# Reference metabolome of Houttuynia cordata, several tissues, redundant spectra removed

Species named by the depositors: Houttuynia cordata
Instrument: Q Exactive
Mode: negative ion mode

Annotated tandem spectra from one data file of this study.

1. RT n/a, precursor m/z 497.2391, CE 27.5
strong (>30%): 497.239 [precursor]
medium (5-30%): 59.014 [C2H3O2-] 71.014 [C3H3O2-] 89.025 [C3H5O3-] 101.025 [C4H5O3-] 135.046 [C8H7O2-] 289.181 [C18H25O3-] 317.176 [C19H25O4- (C6H12O6 lost)]
weak (<5%): 58.006 61.988 72.993 [C2HO3-] 83.014 [C4H3O2-] 85.030 [C4H5O2-] 93.035 [C6H5O-] 95.014 [C5H3O2-] 113.025 [C5H5O3-] 119.035 [C4H7O4-] 134.037 137.024 [C7H5O3-] 162.033 173.045 [C7H9O5-] 190.027 191.056 [C7H11O6-] 273.186 [C18H25O2-] 290.184 299.165 [C19H23O3- (C6H14O7 lost)] 318.177 469.245 [C24H37O9- (CO lost)]
What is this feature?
C25H37O10-; most likely C25H38O10 as [M-H]-. No structure assigned. (p = 0.89)

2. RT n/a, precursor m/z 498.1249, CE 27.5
strong (>30%): 61.988
medium (5-30%): 167.035 [C8H7O4-] 173.046 [C7H9O5-] 273.077 [C15H13O5-]
weak (<5%): 337.093 [C16H17O8- (C5H7NO5 lost)]
Identity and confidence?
The ion is best explained as C21H24NO13-.

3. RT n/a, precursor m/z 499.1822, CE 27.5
strong (>30%): 57.035 [C3H5O-] 99.045 [C5H7O2-] 163.040 [C9H7O3-] 178.064 [C10H10O3-•] 193.087 [C11H13O3-]
medium (5-30%): 101.025 [C4H5O3-] 125.025 [C6H5O3-] 135.045 [C8H7O2-] 194.091
weak (<5%): 164.044 179.067
Annotation?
C23H31O12-; most likely C23H32O12 as [M-H]-. No structure assigned. (p = 0.99).
Structure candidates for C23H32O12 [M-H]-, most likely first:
C=CCc1cc(OC)c(OC2OC(COC(=O)CC(C)(O)CC(=O)O)C(O)C(O)C2O)c(OC)c1 (in silico) 0.14
not listed 0.86

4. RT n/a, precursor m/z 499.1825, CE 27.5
strong (>30%): 57.035 [C3H5O-] 99.045 [C5H7O2-] 163.040 [C9H7O3-] 178.064 [C10H10O3-•] 193.087 [C11H13O3-]
medium (5-30%): 101.025 [C4H5O3-] 125.025 [C6H5O3-] 135.045 [C8H7O2-] 194.091
weak (<5%): 59.014 164.044 179.067
Best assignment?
C23H31O12-; most likely C23H32O12 as [M-H]-. No structure assigned. (p = 0.99).
Structure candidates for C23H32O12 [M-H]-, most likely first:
C=CCc1cc(OC)c(OC2OC(COC(=O)CC(C)(O)CC(=O)O)C(O)C(O)C2O)c(OC)c1 (in silico) 0.14
not listed 0.86

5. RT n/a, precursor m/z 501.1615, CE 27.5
strong (>30%): 88.988 [C2HO4-]
medium (5-30%): 60.993 [CHO3-]
weak (<5%): 61.988
Best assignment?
Ion formula probably C22H29O13-. (p = 0.70)

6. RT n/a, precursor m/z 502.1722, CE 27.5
strong (>30%): 325.096 [C18H15NO5-•] 340.119 [C19H18NO5- (C6H10O5 lost)]
medium (5-30%): 225.056 [C14H9O3-] 253.051 [C15H9O4-] 268.074 282.077 [C16H12NO4-] 310.072 [C17H12NO5- (C8H16O5 lost)] 326.099 341.123
What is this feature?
C25H28NO10-; most likely C25H29NO10 as [M-H]-. No structure assigned. (p = 0.99)

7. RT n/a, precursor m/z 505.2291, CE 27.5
strong (>30%): 59.014 [C2H3O2-] 71.014 [C3H3O2-] 89.025 [C3H5O3-] 101.025 [C4H5O3-] 445.208 [C21H33O10- (C2H4O2 lost)]
medium (5-30%): 57.035 [C3H5O-] 61.988 73.030 [C3H5O2-] 83.014 [C4H3O2-] 85.030 [C4H5O2-] 93.035 [C6H5O-] 99.009 [C4H3O3-] 99.045 [C5H7O2-] 113.025 [C5H5O3-] 119.035 [C4H7O4-] 125.025 [C6H5O3-] 131.035 [C5H7O4-] 149.046 [C5H9O5-] 161.046 [C6H9O5-] 173.045 [C7H9O5-] 191.056 [C7H11O6-] 313.166 [C16H25O6- (C7H12O6 lost)] 446.210
weak (<5%): 55.019 87.009 [C3H3O3-] 109.030 137.025 [C7H5O3-] 177.020 [C9H5O4-]
What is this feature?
Ion formula C23H37O12-; adduct and structure open. (p = 1.00)

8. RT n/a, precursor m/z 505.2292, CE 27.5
strong (>30%): 59.014 [C2H3O2-] 71.014 [C3H3O2-] 89.025 [C3H5O3-] 101.025 [C4H5O3-] 131.035 [C5H7O4-] 313.166 [C16H25O6- (C7H12O6 lost)] 445.208 [C21H33O10- (C2H4O2 lost)]
medium (5-30%): 57.035 [C3H5O-] 61.988 73.030 [C3H5O2-] 83.014 [C4H3O2-] 85.030 [C4H5O2-] 99.009 [C4H3O3-] 113.025 [C5H5O3-] 119.035 [C4H7O4-] 149.046 [C5H9O5-] 161.046 [C6H9O5-] 173.045 [C7H9O5-] 191.056 [C7H11O6-] 446.212
weak (<5%): 72.993 87.009 [C3H3O3-] 93.035 [C6H5O-] 99.045 125.025 [C6H5O3-] 143.035 [C6H7O4-] 314.170 343.046
Identity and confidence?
Ion formula C23H37O12-; adduct and structure open. (p = 1.00)
